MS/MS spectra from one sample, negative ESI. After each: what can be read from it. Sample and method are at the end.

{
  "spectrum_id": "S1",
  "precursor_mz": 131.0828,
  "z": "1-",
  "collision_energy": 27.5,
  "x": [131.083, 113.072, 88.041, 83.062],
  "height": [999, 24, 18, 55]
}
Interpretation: Composition C5H11N2O2-; not identified further.
Fragment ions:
- m/z 83.062 C4H7N2- loss of CH4O2
- m/z 88.041 C3H6NO2- loss of C2H5N
- m/z 113.072 C5H9N2O- loss of H2O
- m/z 131.083 precursor

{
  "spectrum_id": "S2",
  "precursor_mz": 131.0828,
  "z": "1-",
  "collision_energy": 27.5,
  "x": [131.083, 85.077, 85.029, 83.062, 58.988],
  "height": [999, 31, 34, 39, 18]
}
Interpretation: Composition C5H11N2O2-; not identified further.
Fragment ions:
- m/z 83.062 C4H7N2- loss of CH4O2
- m/z 85.029 C4H5O2- loss of CH6N2
- m/z 85.077 C4H9N2- loss of CH2O2
- m/z 131.083 precursor

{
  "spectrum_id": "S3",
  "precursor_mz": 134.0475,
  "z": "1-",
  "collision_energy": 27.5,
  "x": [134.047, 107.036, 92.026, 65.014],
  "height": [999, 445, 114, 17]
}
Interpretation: Best structure, with high confidence: Adenine, Nc1nc[nH]c2ncnc1-2 (C5H5N5, [M-H]-).
Fragment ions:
- m/z 92.026 C4H2N3- loss of CH2N2
- m/z 107.036 C4H3N4- loss of HCN
- m/z 134.047 precursor
Candidates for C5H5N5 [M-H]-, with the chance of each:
- Adenine, Nc1nc[nH]c2ncnc1-2 (0.95)
- other (0.05)

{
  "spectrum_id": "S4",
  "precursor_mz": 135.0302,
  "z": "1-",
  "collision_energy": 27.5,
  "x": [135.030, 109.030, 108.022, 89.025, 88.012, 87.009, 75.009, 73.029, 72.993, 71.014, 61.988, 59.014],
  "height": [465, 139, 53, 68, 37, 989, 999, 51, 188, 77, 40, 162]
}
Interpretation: Level 3: C4H8O5 | [M-H]- | Threonic acid or isomer | O=C(O)C(O)C(O)CO.
Fragment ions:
- m/z 59.014 C2H3O2- loss of C2H4O3
- m/z 71.014 C3H3O2- loss of CH2O2 + H2O
- m/z 72.993 C2HO3- loss of C2H6O2
- m/z 75.009 C2H3O3- loss of C2H4O2
- m/z 87.009 C3H3O3- loss of CH4O2
- m/z 89.025 C3H5O3- loss of CH2O2
- m/z 135.030 precursor

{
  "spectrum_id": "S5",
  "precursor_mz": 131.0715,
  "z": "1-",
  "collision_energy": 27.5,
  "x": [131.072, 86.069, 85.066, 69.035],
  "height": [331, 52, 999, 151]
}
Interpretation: Composition C6H11O3-; not identified further.
Fragment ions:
- m/z 69.035 C4H5O- loss of C2H6O2
- m/z 85.066 C5H9O- loss of CH2O2
- m/z 131.072 precursor

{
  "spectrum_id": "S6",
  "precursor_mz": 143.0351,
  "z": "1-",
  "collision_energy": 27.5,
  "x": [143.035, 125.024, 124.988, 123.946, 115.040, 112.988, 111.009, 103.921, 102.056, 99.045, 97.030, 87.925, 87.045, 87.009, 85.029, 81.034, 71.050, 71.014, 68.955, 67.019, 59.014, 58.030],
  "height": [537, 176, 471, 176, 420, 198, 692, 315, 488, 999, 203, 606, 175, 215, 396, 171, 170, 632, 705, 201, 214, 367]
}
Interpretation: Composition C6H7O4-; not identified further.
Fragment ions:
- m/z 59.014 C2H3O2- loss of C4H4O2
- m/z 67.019 C4H3O- loss of C2H4O3
- m/z 71.014 C3H3O2- loss of C3H4O2
- m/z 71.050 C4H7O- loss of C2O3
- m/z 81.034 C5H5O- loss of CH2O3
- m/z 85.029 C4H5O2- loss of C2H2O2
- m/z 87.009 C3H3O3- loss of C3H4O
- m/z 87.045 C4H7O2- loss of C2O2
- m/z 97.030 C5H5O2- loss of CH2O2
- m/z 99.045 C5H7O2- loss of CO2
- m/z 111.009 C5H3O3- loss of CH4O
- m/z 112.988 C4HO4- loss of C2H6
- m/z 115.040 C5H7O3- loss of CO
- m/z 125.024 C6H5O3- loss of H2O
- m/z 143.035 precursor

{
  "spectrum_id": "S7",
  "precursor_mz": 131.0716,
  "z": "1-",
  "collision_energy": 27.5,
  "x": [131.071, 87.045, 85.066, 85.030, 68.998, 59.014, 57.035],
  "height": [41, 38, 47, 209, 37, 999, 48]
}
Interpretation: Composition C6H11O3-; not identified further.
Fragment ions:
- m/z 57.035 C3H5O- loss of C3H6O2
- m/z 59.014 C2H3O2- loss of C4H8O
- m/z 85.030 C4H5O2- loss of C2H6O
- m/z 85.066 C5H9O- loss of CH2O2
- m/z 131.071 precursor

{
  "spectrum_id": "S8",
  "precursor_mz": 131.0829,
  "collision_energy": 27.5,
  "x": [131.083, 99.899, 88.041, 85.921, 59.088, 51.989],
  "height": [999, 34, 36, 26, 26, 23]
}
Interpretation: No confident match or formula.

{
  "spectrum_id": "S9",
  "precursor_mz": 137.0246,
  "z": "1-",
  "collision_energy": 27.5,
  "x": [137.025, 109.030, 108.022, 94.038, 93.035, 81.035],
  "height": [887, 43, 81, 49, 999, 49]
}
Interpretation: Putatively 4-Hydroxybenzoic acid (C7H6O3, [M-H]-): O=C(O)c1ccc(O)cc1.
Fragment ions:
- m/z 81.035 C5H5O- loss of C2O2
- m/z 93.035 C6H5O- loss of CO2
- m/z 109.030 C6H5O2- loss of CO
- m/z 137.025 precursor

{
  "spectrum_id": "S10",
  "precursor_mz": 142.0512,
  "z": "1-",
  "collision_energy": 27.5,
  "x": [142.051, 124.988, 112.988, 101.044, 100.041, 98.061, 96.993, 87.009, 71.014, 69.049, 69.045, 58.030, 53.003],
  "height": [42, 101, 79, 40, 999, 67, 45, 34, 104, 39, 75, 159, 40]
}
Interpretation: Likely formula C6H9NO3 ([M-H]-, ion C6H8NO3-).
Fragment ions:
- m/z 53.003 C3HO- loss of C3H7NO2
- m/z 58.030 C2H4NO- loss of C4H4O2
- m/z 71.014 C3H3O2- loss of C3H5NO
- m/z 96.993 C4HO3- loss of C2H7N
- m/z 98.061 C5H8NO- loss of CO2
- m/z 100.041 C4H6NO2- loss of C2H2O
- m/z 142.051 precursor
Candidates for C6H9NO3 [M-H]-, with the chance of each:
- 1-acetylazetidine-2-carboxylic acid, CC(=O)N1CCC1C(=O)O (0.15)
- 2-acetamidobut-2-enoic acid, CC=C(NC(C)=O)C(=O)O (0.08)
- 1-acetamidocyclopropane-1-carboxylic acid, CC(=O)NC1(C(=O)O)CC1 (0.03)
- other (0.74)

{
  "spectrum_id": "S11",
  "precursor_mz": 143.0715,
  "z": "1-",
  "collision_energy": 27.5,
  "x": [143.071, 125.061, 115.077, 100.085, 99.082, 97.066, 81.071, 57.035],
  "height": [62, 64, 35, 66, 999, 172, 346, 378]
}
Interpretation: Composition C7H11O3-; not identified further.
Fragment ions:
- m/z 57.035 C3H5O- loss of C4H6O2
- m/z 81.071 C6H9- loss of CH2O3
- m/z 97.066 C6H9O- loss of CH2O2
- m/z 99.082 C6H11O- loss of CO2
- m/z 125.061 C7H9O2- loss of H2O
- m/z 143.071 precursor

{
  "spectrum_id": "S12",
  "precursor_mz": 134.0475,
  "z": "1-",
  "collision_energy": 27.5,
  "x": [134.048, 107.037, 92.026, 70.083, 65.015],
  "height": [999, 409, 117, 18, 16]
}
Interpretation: C5H5N5, seen as [M-H]-. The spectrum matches Adenine, Nc1nc[nH]c2ncnc1-2 (MSI level 2).
Fragment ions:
- m/z 65.015 C3HN2- loss of C2H3N3
- m/z 92.026 C4H2N3- loss of CH2N2
- m/z 107.037 C4H3N4- loss of HCN
- m/z 134.048 precursor

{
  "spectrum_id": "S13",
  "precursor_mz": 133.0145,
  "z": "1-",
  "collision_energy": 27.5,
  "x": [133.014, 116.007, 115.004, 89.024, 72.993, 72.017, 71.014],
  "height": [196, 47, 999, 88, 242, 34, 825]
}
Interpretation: Composition C4H5O5-; not identified further.
Fragment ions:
- m/z 71.014 C3H3O2- loss of CH2O3
- m/z 72.993 C2HO3- loss of C2H4O2
- m/z 89.024 C3H5O3- loss of CO2
- m/z 115.004 C4H3O4- loss of H2O
- m/z 133.014 precursor

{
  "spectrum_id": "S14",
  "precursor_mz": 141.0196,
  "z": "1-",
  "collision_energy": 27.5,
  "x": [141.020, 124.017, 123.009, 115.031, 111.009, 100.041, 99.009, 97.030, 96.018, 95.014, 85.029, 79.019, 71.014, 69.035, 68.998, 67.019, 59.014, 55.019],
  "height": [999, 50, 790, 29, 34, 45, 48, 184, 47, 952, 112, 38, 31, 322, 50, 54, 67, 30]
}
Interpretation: Formula only (level 4): ion C6H5O4-; adduct uncertain.
Fragment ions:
- m/z 59.014 C2H3O2- loss of C4H2O2
- m/z 67.019 C4H3O- loss of C2H2O3
- m/z 68.998 C3HO2- loss of C3H4O2
- m/z 69.035 C4H5O- loss of C2O3
- m/z 85.029 C4H5O2- loss of C2O2
- m/z 95.014 C5H3O2- loss of CH2O2
- m/z 97.030 C5H5O2- loss of CO2
- m/z 99.009 C4H3O3- loss of C2H2O
- m/z 141.020 precursor

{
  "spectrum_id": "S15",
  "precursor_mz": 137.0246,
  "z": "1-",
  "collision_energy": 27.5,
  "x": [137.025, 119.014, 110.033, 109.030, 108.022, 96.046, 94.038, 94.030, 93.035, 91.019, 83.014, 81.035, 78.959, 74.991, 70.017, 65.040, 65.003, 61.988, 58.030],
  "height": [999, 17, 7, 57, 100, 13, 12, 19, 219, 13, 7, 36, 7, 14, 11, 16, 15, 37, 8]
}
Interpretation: Composition C7H5O3-; not identified further.
Fragment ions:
- m/z 65.003 C4HO- loss of C3H4O2
- m/z 65.040 C5H5- loss of C2O3
- m/z 81.035 C5H5O- loss of C2O2
- m/z 93.035 C6H5O- loss of CO2
- m/z 108.022 C6H4O2-•
- m/z 109.030 C6H5O2- loss of CO
- m/z 137.025 precursor

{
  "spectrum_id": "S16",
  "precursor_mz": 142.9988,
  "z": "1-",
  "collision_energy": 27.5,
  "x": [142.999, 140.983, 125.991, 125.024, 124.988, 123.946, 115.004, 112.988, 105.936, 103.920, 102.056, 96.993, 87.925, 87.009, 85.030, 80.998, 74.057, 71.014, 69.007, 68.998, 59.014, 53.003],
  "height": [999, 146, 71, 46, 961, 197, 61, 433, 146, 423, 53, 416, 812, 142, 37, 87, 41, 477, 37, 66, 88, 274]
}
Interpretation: Composition C5H3O5-; not identified further.
Fragment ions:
- m/z 53.003 C3HO- loss of C2H2O4
- m/z 59.014 C2H3O2- loss of C3O3
- m/z 68.998 C3HO2- loss of C2H2O3
- m/z 71.014 C3H3O2- loss of C2O3
- m/z 80.998 C4HO2- loss of CH2O3
- m/z 87.009 C3H3O3- loss of C2O2
- m/z 96.993 C4HO3- loss of CH2O2
- m/z 112.988 C4HO4- loss of CH2O
- m/z 115.004 C4H3O4- loss of CO
- m/z 142.999 precursor

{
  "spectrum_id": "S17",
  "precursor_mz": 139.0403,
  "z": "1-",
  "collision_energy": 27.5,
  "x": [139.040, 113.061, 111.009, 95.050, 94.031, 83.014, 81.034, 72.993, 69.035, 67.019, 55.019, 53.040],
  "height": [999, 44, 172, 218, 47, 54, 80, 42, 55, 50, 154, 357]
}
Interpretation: Composition C7H7O3-; not identified further.
Fragment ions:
- m/z 53.040 C4H5- loss of C3H2O3
- m/z 55.019 C3H3O- loss of C4H4O2
- m/z 67.019 C4H3O- loss of C3H4O2
- m/z 69.035 C4H5O- loss of C3H2O2
- m/z 72.993 C2HO3- loss of C5H6
- m/z 81.034 C5H5O- loss of C2H2O2
- m/z 83.014 C4H3O2- loss of C3H4O
- m/z 95.050 C6H7O- loss of CO2
- m/z 111.009 C5H3O3- loss of C2H4
- m/z 139.040 precursor

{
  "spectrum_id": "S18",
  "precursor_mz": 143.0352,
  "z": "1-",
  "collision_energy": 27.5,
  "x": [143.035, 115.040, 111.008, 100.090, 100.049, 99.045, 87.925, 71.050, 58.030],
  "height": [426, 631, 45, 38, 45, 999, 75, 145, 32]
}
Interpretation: Composition C6H7O4-; not identified further.
Fragment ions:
- m/z 71.050 C4H7O- loss of C2O3
- m/z 99.045 C5H7O2- loss of CO2
- m/z 111.008 C5H3O3- loss of CH4O
- m/z 115.040 C5H7O3- loss of CO
- m/z 143.035 precursor

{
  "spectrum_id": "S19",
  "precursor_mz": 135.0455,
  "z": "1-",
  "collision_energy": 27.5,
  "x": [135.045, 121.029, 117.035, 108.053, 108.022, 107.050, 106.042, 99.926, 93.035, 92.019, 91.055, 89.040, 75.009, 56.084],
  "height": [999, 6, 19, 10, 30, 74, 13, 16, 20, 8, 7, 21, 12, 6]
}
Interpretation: Composition C8H7O2-; not identified further.
Fragment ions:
- m/z 89.040 C7H5- loss of CH2O2
- m/z 91.055 C7H7- loss of CO2
- m/z 93.035 C6H5O- loss of C2H2O
- m/z 106.042 C7H6O-•
- m/z 107.050 C7H7O- loss of CO
- m/z 108.022 C6H4O2-•
- m/z 117.035 C8H5O- loss of H2O
- m/z 121.029 C7H5O2- loss of CH2
- m/z 135.045 precursor

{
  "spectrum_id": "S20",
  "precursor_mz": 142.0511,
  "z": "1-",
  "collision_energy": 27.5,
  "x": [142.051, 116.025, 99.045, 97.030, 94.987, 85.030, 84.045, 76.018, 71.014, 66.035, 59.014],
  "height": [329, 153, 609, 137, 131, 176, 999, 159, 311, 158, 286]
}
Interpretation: Likely formula C6H9NO3 ([M-H]-, ion C6H8NO3-).
Fragment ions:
- m/z 59.014 C2H3O2- loss of C4H5NO
- m/z 66.035 C4H4N- loss of C2H4O3
- m/z 71.014 C3H3O2- loss of C3H5NO
- m/z 84.045 C4H6NO- loss of C2H2O2
- m/z 85.030 C4H5O2- loss of C2H3NO
- m/z 97.030 C5H5O2- loss of CH3NO
- m/z 99.045 C5H7O2- loss of HNCO
- m/z 142.051 precursor
Candidates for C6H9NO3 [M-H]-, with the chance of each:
- 4-hydroxyazepane-2,3-dione, O=C1NCCCC(O)C1=O (0.22)
- (2RS,3SR,4SR.5RS)-2,3 : 4,5-Diepoxyhexanamide, CC1OC1C1OC1C(=N)O (0.07)
- 2,2-dimethylmorpholine-3,5-dione, CC1(C)OCC(=O)NC1=O (0.04)
- Acetyl-homoserine lactone, CC(=O)NC1CCOC1=O (0.03)
- other (0.64)

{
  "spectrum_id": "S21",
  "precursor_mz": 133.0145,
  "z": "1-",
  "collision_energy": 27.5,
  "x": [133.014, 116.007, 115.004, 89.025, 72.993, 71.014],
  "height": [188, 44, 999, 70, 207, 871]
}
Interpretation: Composition C4H5O5-; not identified further.
Fragment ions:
- m/z 71.014 C3H3O2- loss of CH2O3
- m/z 72.993 C2HO3- loss of C2H4O2
- m/z 89.025 C3H5O3- loss of CO2
- m/z 115.004 C4H3O4- loss of H2O
- m/z 133.014 precursor

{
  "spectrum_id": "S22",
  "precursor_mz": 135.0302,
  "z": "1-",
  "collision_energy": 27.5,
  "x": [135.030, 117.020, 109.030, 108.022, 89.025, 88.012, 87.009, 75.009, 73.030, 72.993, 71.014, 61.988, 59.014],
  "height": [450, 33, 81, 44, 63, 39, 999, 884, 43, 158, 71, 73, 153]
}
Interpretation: Composition C4H7O5-; not identified further.
Fragment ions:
- m/z 59.014 C2H3O2- loss of C2H4O3
- m/z 71.014 C3H3O2- loss of CH2O2 + H2O
- m/z 72.993 C2HO3- loss of C2H6O2
- m/z 73.030 C3H5O2- loss of CH2O3
- m/z 75.009 C2H3O3- loss of C2H4O2
- m/z 87.009 C3H3O3- loss of CH4O2
- m/z 89.025 C3H5O3- loss of CH2O2
- m/z 135.030 precursor

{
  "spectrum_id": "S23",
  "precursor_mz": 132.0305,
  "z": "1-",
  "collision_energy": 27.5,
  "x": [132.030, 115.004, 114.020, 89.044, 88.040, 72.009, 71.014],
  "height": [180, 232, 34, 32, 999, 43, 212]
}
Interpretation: Best structure, with high confidence: Aspartic acid, NC(CC(=O)O)C(=O)O (C4H7NO4, [M-H]-).
Fragment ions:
- m/z 71.014 C3H3O2- loss of CH3NO2
- m/z 72.009 C2H2NO2- loss of C2H4O2
- m/z 88.040 C3H6NO2- loss of CO2
- m/z 115.004 C4H3O4- loss of NH3
- m/z 132.030 precursor
Candidates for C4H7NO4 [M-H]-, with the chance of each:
- Aspartic acid, NC(CC(=O)O)C(=O)O (0.97)
- other (0.03)

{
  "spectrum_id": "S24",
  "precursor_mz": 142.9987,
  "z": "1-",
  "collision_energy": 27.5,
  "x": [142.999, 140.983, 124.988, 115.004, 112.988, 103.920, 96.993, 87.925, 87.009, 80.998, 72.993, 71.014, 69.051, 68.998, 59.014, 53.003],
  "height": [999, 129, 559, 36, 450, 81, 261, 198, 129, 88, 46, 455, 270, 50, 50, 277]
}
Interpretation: Composition C5H3O5-; not identified further.
Fragment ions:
- m/z 53.003 C3HO- loss of C2H2O4
- m/z 59.014 C2H3O2- loss of C3O3
- m/z 68.998 C3HO2- loss of C2H2O3
- m/z 71.014 C3H3O2- loss of C2O3
- m/z 72.993 C2HO3- loss of C3H2O2
- m/z 80.998 C4HO2- loss of CH2O3
- m/z 87.009 C3H3O3- loss of C2O2
- m/z 96.993 C4HO3- loss of CH2O2
- m/z 112.988 C4HO4- loss of CH2O
- m/z 115.004 C4H3O4- loss of CO
- m/z 142.999 precursor

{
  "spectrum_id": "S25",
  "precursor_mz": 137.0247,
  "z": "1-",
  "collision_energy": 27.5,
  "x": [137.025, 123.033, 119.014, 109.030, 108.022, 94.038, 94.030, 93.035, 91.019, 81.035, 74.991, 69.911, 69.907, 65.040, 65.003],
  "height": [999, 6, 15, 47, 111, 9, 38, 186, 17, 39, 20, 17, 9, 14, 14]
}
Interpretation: Composition C7H5O3-; not identified further.
Fragment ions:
- m/z 65.003 C4HO- loss of C3H4O2
- m/z 65.040 C5H5- loss of C2O3
- m/z 81.035 C5H5O- loss of C2O2
- m/z 93.035 C6H5O- loss of CO2
- m/z 108.022 C6H4O2-•
- m/z 109.030 C6H5O2- loss of CO
- m/z 137.025 precursor

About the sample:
Organism listed for the study: Persicaria chinensis
MS platform: Q Exactive
Dataset: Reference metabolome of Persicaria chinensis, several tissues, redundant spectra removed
